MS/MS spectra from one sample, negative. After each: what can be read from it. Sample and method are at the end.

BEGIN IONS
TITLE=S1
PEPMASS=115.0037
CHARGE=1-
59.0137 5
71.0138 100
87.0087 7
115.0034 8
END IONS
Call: Likely formula C4H4O4 ([M-H]-, ion C4H3O4-). Energy setting: 27.5.
Possible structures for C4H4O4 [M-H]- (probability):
Fumaric acid, O=C(O)C=CC(=O)O 0.31
3-hydroxy-4-oxobut-2-enoic acid, O=CC(O)=CC(=O)O 0.11
not listed 0.58
Assigned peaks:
115.0034: precursor
87.0087: C3H3O3- loss of CO
71.0138: C3H3O2- loss of CO2
59.0137: C2H3O2- loss of C2O2

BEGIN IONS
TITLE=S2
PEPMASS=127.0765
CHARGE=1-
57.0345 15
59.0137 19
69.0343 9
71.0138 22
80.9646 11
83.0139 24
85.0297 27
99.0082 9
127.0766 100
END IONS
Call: Likely formula C7H12O2 ([M-H]-, ion C7H11O2-). Energy setting: 27.5.
Assigned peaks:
127.0766: precursor
85.0297: C4H5O2- loss of C3H6
83.0139: C4H3O2- loss of C3H8
71.0138: C3H3O2- loss of C4H8
69.0343: C4H5O- loss of C3H6O
59.0137: C2H3O2- loss of C5H8
57.0345: C3H5O- loss of C4H6O

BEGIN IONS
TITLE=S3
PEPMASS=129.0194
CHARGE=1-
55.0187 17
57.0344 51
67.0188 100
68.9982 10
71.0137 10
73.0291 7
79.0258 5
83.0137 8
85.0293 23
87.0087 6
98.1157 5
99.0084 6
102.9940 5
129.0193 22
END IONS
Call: Ion formula C5H5O4-; adduct and structure open. Energy setting: 27.5.
Assigned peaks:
129.0193: precursor
99.0084: C4H3O3- loss of CH2O
87.0087: C3H3O3- loss of C2H2O
85.0293: C4H5O2- loss of CO2
83.0137: C4H3O2- loss of CH2O2
73.0291: C3H5O2- loss of C2O2
71.0137: C3H3O2- loss of C2H2O2
68.9982: C3HO2- loss of C2H4O2
67.0188: C4H3O- loss of CH2O3
57.0344: C3H5O- loss of C2O3
55.0187: C3H3O- loss of C2H2O3

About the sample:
Study organism: Nyssa sinensis
Mass spectrometer: Q Exactive
Study: Reference metabolome of Nyssa sinensis, several tissues, redundant spectra removed
